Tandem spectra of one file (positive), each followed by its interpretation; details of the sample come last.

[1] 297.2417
**> 50 %** 279.231 [C18H31O2+ (loss of H2O)]
**15–50 %** 81.070 [C6H9+] / 85.101 [C6H13+] / 93.070 [C7H9+] / 95.049 [C6H7O+] / 95.086 [C7H11+] / 107.086 [C8H11+] / 109.101 [C8H13+] / 113.096 [C7H13O+] / 121.101 [C9H13+] / 133.101 [C10H13+] / 135.117 [C10H15+] / 149.133 [C11H17+] / 261.221 [C18H29O+ (loss of 2 H2O)]
Result: Ion formula C18H33O3+; adduct and structure open. Elutes at 4.9 min.

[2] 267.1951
**> 50 %** 267.196 [C16H27O3+ (precursor)]
**15–50 %** 81.070 [C6H9+] / 95.086 [C7H11+] / 97.101 [C7H13+] / 109.101 [C8H13+] / 113.060 [C6H9O2+] / 121.101 [C9H13+] / 149.060 / 211.133 [C12H19O3+ (loss of C4H8)] / 221.190 [C15H25O+ (loss of CH2O2)] / 225.185 [C14H25O2+ (loss of C2H2O)] / 249.184 [C16H25O2+ (loss of H2O)]
**4–15 %** 107.085 [C8H11+] / 123.117 [C9H15+]
Result: Ion formula C16H27O3+; adduct and structure open. Elutes at 5.0 min.

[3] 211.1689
**> 50 %** 139.112 [C9H15O+ (loss of C4H8O)] / 211.169 [C13H23O2+ (precursor)]
**15–50 %** 81.070 [C6H9+] / 85.028 [C4H5O2+] / 95.085 [C7H11+] / 97.065 [C6H9O+] / 109.101 [C8H13+] / 127.075 [C7H11O2+ (loss of C6H12)] / 193.159 [C13H21O+ (loss of H2O)]
**4–15 %** 83.049 [C5H7O+] / 83.086 [C6H11+] / 111.080 [C7H11O+] / 137.096 [C9H13O+ (loss of C4H10O)] / 169.101
Result: Ion formula C13H23O2+; adduct and structure open. Elutes at 5.0 min.

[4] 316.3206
**> 50 %** 316.321 [C19H42NO2+ (precursor)]
**15–50 %** 106.086
**4–15 %** 88.076
**≤ 4 %** 81.070 [C6H9+] / 85.101 [C6H13+] / 95.085 [C7H11+] / 109.101 / 113.060 / 116.070 / 149.060 / 150.063 / 255.232 / 298.309 [C19H40NO+ (loss of H2O)]
Result: Ion formula C19H42NO2+; adduct and structure open. Elutes at 5.0 min.

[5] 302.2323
**> 50 %** 113.060 [C6H9O2+] / 131.070 [C6H11O3+]
**15–50 %** 81.070 [C6H9+] / 85.065 [C5H9O+] / 95.049 [C6H7O+] / 95.086 [C7H11+] / 284.294 / 285.206 [C16H29O4+ (loss of NH3)]
**4–15 %** 88.076 / 137.133 [C10H17+] / 155.143 [C10H19O+] / 254.284 / 267.196 [C16H27O3+ (loss of H2O + NH3)]
Result: Ion formula C16H32NO4+; adduct and structure open. Elutes at 5.0 min.

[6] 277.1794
**> 50 %** 147.044 [C9H7O2+] / 165.055 [C9H9O3+]
**15–50 %** 203.107 [C13H15O2+ (loss of C4H10O)] / 221.117 [C13H17O3+ (loss of C4H8)]
**4–15 %** 259.169 [C17H23O2+ (loss of H2O)]
Result: Ion formula C17H25O3+; adduct and structure open. Elutes at 5.0 min.

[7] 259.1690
**> 50 %** 259.169 [C17H23O2+ (precursor)]
**15–50 %** 101.060 [C5H9O2+] / 129.055 / 147.065 / 203.107 [C13H15O2+ (loss of C4H8)]
**4–15 %** 111.044 [C6H7O2+] / 188.083 [C12H12O2+•] / 197.133 [C15H17+ (loss of C2H6O2)]
**≤ 4 %** 83.049 [C5H7O+] / 155.086 [C12H11+] / 161.097 [C11H13O+ (loss of C6H10O)] / 175.112 [C12H15O+ (loss of C5H8O)]
Result: Ion formula C17H23O2+; adduct and structure open. This ion alone may not settle the call. Elutes at 5.0 min.

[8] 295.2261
**> 50 %** 277.216 [C18H29O2+ (loss of H2O)] / 295.226 [C18H31O3+ (precursor)]
**15–50 %** 81.070 [C6H9+] / 83.086 [C6H11+] / 93.070 [C7H9+] / 95.086 [C7H11+] / 107.085 [C8H11+] / 109.101 [C8H13+] / 113.060 [C6H9O2+] / 121.101 [C9H13+] / 165.019
**4–15 %** 135.117 [C10H15+] / 151.112 [C10H15O+] / 259.206 [C18H27O+ (loss of 2 H2O)]
Result: Ion formula C18H31O3+; adduct and structure open. Elutes at 5.0 min.

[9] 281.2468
**> 50 %** 81.070 [C6H9+] / 95.086 [C7H11+] / 109.101 [C8H13+] / 165.091 / 281.246 [C18H33O2+ (precursor)]
**15–50 %** 83.086 [C6H11+] / 93.070 [C7H9+] / 97.101 [C7H13+] / 99.044 [C5H7O2+] / 107.085 [C8H11+] / 121.101 [C9H13+] / 123.117 [C9H15+] / 147.117 [C11H15+] / 263.237 [C18H31O+ (loss of H2O)]
Result: Ion formula C18H33O2+; adduct and structure open. Class: Fatty Acyls. Elutes at 5.0 min.

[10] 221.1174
**> 50 %** 147.044 [C9H7O2+ (loss of C4H10O)]
**15–50 %** 165.055 [C9H9O3+ (loss of C4H8)]
**4–15 %** 119.049 [C8H7O+] / 203.107 [C13H15O2+ (loss of H2O)]
**≤ 4 %** 221.115 [C13H17O3+ (precursor)]
Result: Likely formula C13H16O3 ([M+H]+, ion C13H17O3+). Elutes at 5.1 min.
Ranked candidates for C13H16O3 [M+H]+: 3-(4-butoxyphenyl)prop-2-enoic acid, CCCCOc1ccc(C=CC(=O)O)cc1 23% | 3-[4-(2-methylpropoxy)phenyl]prop-2-enoic acid, CC(C)COc1ccc(C=CC(=O)O)cc1 8% | 3-(3-tert-butyl-4-hydroxyphenyl)prop-2-enoic acid, CC(C)(C)c1cc(C=CC(=O)O)ccc1O 3% | none of these 66%

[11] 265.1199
**> 50 %** 265.120 [C16H18NaO2+ (precursor)]
**15–50 %** 81.070 [C6H9+] / 107.086 [C8H11+] / 149.024
**4–15 %** 93.070 [C7H9+] / 95.086 [C7H11+] / 97.101 [C7H13+] / 109.101 [C8H13+] / 121.101 [C9H13+] / 123.117 [C9H15+] / 133.101 [C10H13+] / 135.117 [C10H15+] / 159.117 [C12H15+] / 247.170
Result: Ion formula C16H18NaO2+; adduct and structure open. This ion alone may not settle the call. Elutes at 5.1 min.

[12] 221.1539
**> 50 %** 165.091 [C10H13O2+ (loss of C4H8)]
**15–50 %** 119.086 [C9H11+] / 137.060 [C8H9O2+ (loss of C6H12)] / 137.096 [C9H13O+ (loss of C5H8O)] / 147.080 [C10H11O+ (loss of C4H10O)] / 151.075 [C9H11O2+ (loss of C5H10)] / 221.153 [C14H21O2+ (precursor)]
**4–15 %** 105.070 [C8H9+] / 109.101 [C8H13+] / 147.044 / 175.148 [C13H19+ (loss of CH2O2)]
**≤ 4 %** 121.101 / 161.096 / 165.055
Result: Ion formula C14H21O2+; adduct and structure open. Elutes at 5.1 min.

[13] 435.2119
**> 50 %** 321.144 [C12H27NaO6P+]
**15–50 %** 115.076 [C6H11O2+] / 146.982 [C2H5NaO4P+]
**4–15 %** 221.055 [C6H15NaO5P+]
**≤ 4 %** 435.213 [C18H37NaO8P+ (precursor)]
Result: Likely formula C18H37O8P ([M+Na]+, ion C18H37NaO8P+). Class: Organic phosphoric acids and derivatives. Elutes at 5.1 min.
Ranked candidates for C18H37O8P [M+Na]+: bis(2-butoxyethyl) 2-(4-oxobutoxy)ethyl phosphate, CCCCOCCOP(=O)(OCCOCCCC)OCCOCCCC=O 11% | CCCCOCCOP(=O)(OCCOCCCC)OCCOC(=O)CCC (in silico) 8% | CCCCOCCOP(=O)(OCCOCCCC)OCCOC(=O)C(C)C (in silico) 3% | none of these 78%

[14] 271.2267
**> 50 %** 81.070 [C6H9+] / 95.086 [C7H11+] / 109.101 [C8H13+]
**15–50 %** 83.086 [C6H11+] / 97.101 [C7H13+] / 111.117 [C8H15+] / 121.101 [C9H13+] / 123.117 [C9H15+] / 135.117 [C10H15+] / 207.211 / 217.195 [C16H25+ (loss of 3 H2O)] / 235.206 [C16H27O+ (loss of 2 H2O)] / 271.228 [C16H31O3+ (precursor)]
**4–15 %** 137.133 [C10H17+]
Result: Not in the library, but it fragments like 12-Hydroxy lauric acid (O=C(O)CCCCCCCCCCCO) offset by +54.0470 = +C4H6. Formula C16H30O3, [M+H]+. The scaffold is a hypothesis. Elutes at 5.2 min.

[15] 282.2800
**> 50 %** 83.086 [C6H11+] / 95.085 [C7H11+] / 97.101 [C7H13+] / 247.243 [C18H31+ (loss of H2O + NH3)]
**15–50 %** 81.070 [C6H9+] / 109.101 [C8H13+] / 111.081 [C7H11O+] / 111.117 [C8H15+] / 114.091 [C6H12NO+] / 121.101 [C9H13+] / 135.117 [C10H15+] / 149.133 [C11H17+] / 163.148 / 265.252 [C18H33O+ (loss of NH3)]
Result: Ion formula C18H36NO+; adduct and structure open. Class: Fatty Acyls. May be an in-source fragment. Elutes at 5.2 min.

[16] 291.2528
**> 50 %** 89.060
**15–50 %** 85.101 [C6H13+] / 133.086 / 151.097 [C6H15O4+]
**4–15 %** 95.086 [C7H11+] / 107.070 [C4H11O3+] / 109.101 [C8H13+]
Result: Likely formula C16H34O4 ([M+H]+, ion C16H35O4+). Elutes at 5.2 min.
Ranked candidates for C16H34O4 [M+H]+: 2-[2-(2-decoxyethoxy)ethoxy]ethanol, CCCCCCCCCCOCCOCCOCCO 30% | 2-[2-[2-(8-methylnonoxy)ethoxy]ethoxy]ethanol, CC(C)CCCCCCCOCCOCCOCCO 16% | 2-[2-[2-(7-methylnonoxy)ethoxy]ethoxy]ethanol, CCC(C)CCCCCCOCCOCCOCCO 6% | 2-[2-[2-(3-methylnonoxy)ethoxy]ethoxy]ethanol, CCCCCCC(C)CCOCCOCCOCCO 6% | none of these 42%

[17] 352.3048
**> 50 %** 89.060
**15–50 %** 95.016 / 133.086 / 155.143 [C10H19O+] / 185.154 [C11H21O2+] / 195.123 [C8H19O5+] / 335.278 [C18H39O5+ (loss of NH3)]
**4–15 %** 81.070 [C6H9+] / 83.086 [C6H11+] / 85.101 [C6H13+] / 103.039 [C4H7O3+] / 107.070 [C4H11O3+] / 123.117 [C9H15+] / 177.113
Result: Likely formula C18H38O5 ([M+NH4]+, ion C18H42NO5+). Elutes at 5.2 min.
Ranked candidates for C18H38O5 [M+NH4]+: 2-[2-[2-(2-decoxyethoxy)ethoxy]ethoxy]ethanol, CCCCCCCCCCOCCOCCOCCOCCO 37% | 2-[2-[2-[2-(8-methylnonoxy)ethoxy]ethoxy]ethoxy]ethanol, CC(C)CCCCCCCOCCOCCOCCOCCO 5% | none of these 58%

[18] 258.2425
**> 50 %** 230.248 [C14H32NO+ (loss of CO)] / 258.243 [C15H32NO2+ (precursor)]
**15–50 %** 240.232 [C15H30NO+ (loss of H2O)]
**4–15 %** 212.237 [C14H30N+ (loss of CH2O2)]
Result: Likely formula C15H31NO2 ([M+H]+, ion C15H32NO2+). Elutes at 5.2 min.

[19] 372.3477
**> 50 %** 81.070 [C6H9+] / 83.086 [C6H11+] / 95.086 [C7H11+] / 97.101 [C7H13+] / 109.101 [C8H13+] / 111.117 [C8H15+] / 319.300 [C22H39O+ (loss of 2 H2O + NH3)]
**15–50 %** 118.086 [C5H12NO2+] / 121.101 [C9H13+] / 123.117 [C9H15+] / 135.117 [C10H15+] / 301.289 [C22H37+ (loss of H9NO3)] / 336.326 [C22H42NO+ (loss of 2 H2O)] / 354.337 [C22H44NO2+ (loss of H2O)]
Result: Ion formula C22H46NO3+; adduct and structure open. Elutes at 5.2 min.

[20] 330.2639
**> 50 %** 95.086 [C7H11+] / 113.060 [C6H9O2+] / 131.070 [C6H11O3+] / 159.102 [C8H15O3+]
**15–50 %** 81.070 [C6H9+] / 85.065 [C5H9O+] / 95.049 [C6H7O+] / 109.101 [C8H13+] / 171.014 / 313.237 [C18H33O4+ (loss of NH3)]
**4–15 %** 141.091 [C8H13O2+] / 173.117 [C9H17O3+] / 239.113 / 312.326
Result: Ion formula C18H36NO4+; adduct and structure open. Elutes at 5.2 min.

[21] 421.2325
**> 50 %** 421.233 [C18H39NaO7P+ (precursor)]
**15–50 %** 146.982 [C2H5NaO4P+] / 321.144 [C12H27NaO6P+]
**4–15 %** 203.044 [C6H13NaO4P+] / 221.055 [C6H15NaO5P+]
**≤ 4 %** 141.089 [C6H14NaO2+]
Result: Likely formula C18H39O7P ([M+Na]+, ion C18H39NaO7P+). Class: Organic phosphoric acids and derivatives. Elutes at 5.3 min.
Ranked candidates for C18H39O7P [M+Na]+: Tri(butoxyethyl)phosphate, CCCCOCCOP(=O)(OCCOCCCC)OCCOCCCC 17% | none of these 83%

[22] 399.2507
**> 50 %** 199.073 [C6H16O5P+]
**15–50 %** 83.086 [C6H11+] / 98.984 [H4O4P+] / 101.096 [C6H13O+ (piece *CCOCCCC)] / 143.010 [C2H8O5P+] / 299.161 [C12H28O6P+ (piece *OP(=O)(OCCOCCCC)OCCOCCCC)]
**4–15 %** 125.000 [C2H6O4P+] / 399.251 [C18H40O7P+ (precursor)]
**≤ 4 %** 243.100 [C8H20O6P+]
Result: C18H39O7P, seen as [M+H]+. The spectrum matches Tri(butoxyethyl)phosphate, P(=O)(OCCOCCCC)(OCCOCCCC)OCCOCCCC (MSI level 2). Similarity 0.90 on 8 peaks. Elutes at 5.3 min.

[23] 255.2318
**> 50 %** 81.070 [C6H9+] / 83.086 [C6H11+] / 95.086 [C7H11+] / 97.101 [C7H13+] / 107.085 [C8H11+] / 109.101 [C8H13+] / 121.101 [C9H13+] / 135.117 [C10H15+] / 149.133 / 163.148 / 219.211 [C16H27+ (loss of 2 H2O)] / 237.221 [C16H29O+ (loss of H2O)]
**15–50 %** 85.101 [C6H13+] / 93.070 [C7H9+]
Result: Ion formula C16H31O2+; adduct and structure open. Class: Fatty Acyls. Elutes at 5.3 min.

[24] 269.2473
**> 50 %** 109.101 [C8H13+] / 123.117 [C9H15+]
**15–50 %** 81.070 [C6H9+] / 83.086 [C6H11+] / 95.086 [C7H11+] / 97.101 [C7H13+] / 121.101 [C9H13+] / 127.112 [C8H15O+] / 135.117 [C10H15+] / 137.133 [C10H17+] / 149.133 / 163.148 / 191.180 [C14H23+ (loss of C3H10O2)] / 233.226 [C17H29+ (loss of 2 H2O)]
Result: Likely formula C17H32O2 ([M+H]+, ion C17H33O2+). Elutes at 5.3 min.

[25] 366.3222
**> 50 %** 89.060 / 195.123 [C8H19O5+]
**15–50 %** 85.101 [C6H13+] / 133.086 / 349.296 [C19H41O5+ (loss of NH3)]
**4–15 %** 107.071 [C4H11O3+] / 151.097 [C6H15O4+] / 177.112 / 325.214
**≤ 4 %** 325.178
Result: Likely formula C19H40O5 ([M+NH4]+, ion C19H44NO5+). Elutes at 5.4 min.
Ranked candidates for C19H40O5 [M+NH4]+: 2-[2-[2-(2-undecoxyethoxy)ethoxy]ethoxy]ethanol, CCCCCCCCCCCOCCOCCOCCOCCO 49% | none of these 51%

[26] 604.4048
**> 50 %** 87.044 [C4H7O2+] / 103.039 [C4H7O3+] / 177.127 [C12H17O+]
**15–50 %** 89.060 [C4H9O2+] / 121.065 [C8H9O+] / 131.070 [C6H11O3+] / 165.091 [C10H13O2+] / 207.102 [C12H15O3+] / 247.206 [C17H27O+] / 263.164 [C16H23O3+] / 291.231 [C19H31O2+]
**4–15 %** 85.101 [C6H13+] / 133.086 [C6H13O3+] / 175.096 [C8H15O4+]
Result: Likely formula C31H54O10 ([M+NH4]+, ion C31H58NO10+). Elutes at 5.4 min.

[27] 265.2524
**> 50 %** 247.242 [C18H31+ (loss of H2O)] / 265.253 [C18H33O+ (precursor)]
**15–50 %** 81.070 [C6H9+] / 83.086 [C6H11+] / 93.070 [C7H9+] / 95.086 [C7H11+] / 97.101 [C7H13+] / 109.101 [C8H13+] / 111.117 [C8H15+] / 121.101 [C9H13+] / 135.117 [C10H15+] / 149.023 / 149.133 [C11H17+] / 163.148 [C12H19+]
Result: Ion formula C18H33O+; adduct and structure open. Elutes at 5.4 min.

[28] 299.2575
**> 50 %** 81.070 [C6H9+] / 83.086 [C6H11+] / 85.101 [C6H13+] / 95.086 [C7H11+] / 97.101 [C7H13+] / 109.101 [C8H13+] / 111.117 [C8H15+] / 113.096 [C7H13O+] / 299.258 [C18H35O3+ (precursor)]
**15–50 %** 121.101 [C9H13+] / 123.117 [C9H15+] / 135.117 [C10H15+] / 245.227 [C18H29+ (loss of 3 H2O)] / 263.237 [C18H31O+ (loss of 2 H2O)]
Result: Ion formula C18H35O3+; adduct and structure open. Elutes at 5.4 min.

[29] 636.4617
**> 50 %** 495.441 [C31H59O4+]
**15–50 %** 81.070 [C6H9+]
**4–15 %** 83.086 [C6H11+] / 85.101 [C6H13+] / 95.086 [C7H11+] / 97.101 [C7H13+] / 109.101 [C8H13+] / 111.117 [C8H15+] / 123.117 [C9H15+] / 184.074 [C5H15NO4P+]
**≤ 4 %** 240.232
Result: Ion formula C33H67NO8P+; adduct and structure open. Elutes at 5.5 min.

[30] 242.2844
**> 50 %** 242.284 [C16H36N+ (precursor)]
**4–15 %** 85.101 [C6H13+]
**≤ 4 %** 88.076 / 102.091
Result: Ion formula C16H36N+; adduct and structure open. Elutes at 5.5 min.

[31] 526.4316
**> 50 %** 89.060 / 133.086
**15–50 %** 85.101 [C6H13+] / 177.112 / 327.201 [C14H31O8+]
**4–15 %** 221.139 / 239.149 [C10H23O6+] / 283.175 [C12H27O7+] / 315.290 / 509.404 [C27H57O8+ (loss of NH3)]
Result: Likely formula C27H56O8 ([M+NH4]+, ion C27H60NO8+). Elutes at 5.5 min.
Ranked candidates for C27H56O8 [M+NH4]+: CCCCCCCCCCCCCOCCOCCOCCOCCOCCOCCOCCO 19% | CCCCCCCCCCCC(C)OCCOCCOCCOCCOCCOCCOCCO (in silico) 10% | none of these 71%

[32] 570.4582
**> 50 %** 89.060 [C4H9O2+] / 133.086 [C6H13O3+]
**15–50 %** 177.112 [C8H17O4+] / 371.228 [C16H35O9+]
**4–15 %** 85.101 [C6H13+] / 221.139 [C10H21O5+] / 553.432 [C29H61O9+ (loss of NH3)]
**≤ 4 %** 87.044 [C4H7O2+] / 283.174 [C12H27O7+] / 447.348
Result: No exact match. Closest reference: Polidocanol, CCCCCCCCCCCCOCCOCCOCCOCCOCCOCCOCCOCCOCCO ([M+NH4]+ 600.4681), shifted by -30.0106 (-CH2O). That gives C29H60O9 ([M+NH4]+). The link is tentative. Elutes at 5.5 min.

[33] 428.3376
**> 50 %** 81.070 [C6H9+] / 95.086 [C7H11+] / 301.289 [C22H37+] / 319.299 [C22H39O+] / 336.326 [C22H42NO+ (loss of C2H4O4)]
**15–50 %** 83.086 [C6H11+] / 97.101 [C7H13+] / 109.101 [C8H13+] / 111.117 [C8H15+] / 121.101 [C9H13+] / 123.117 [C9H15+] / 135.117 [C10H15+] / 149.132 [C11H17+] / 311.294 [C20H39O2+]
Result: Ion formula C24H46NO5+; adduct and structure open. Elutes at 5.5 min.

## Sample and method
Acquired on: Q Exactive
Sample metadata: run type: blank
Data set: Bacilus subtilis fungus interaction II
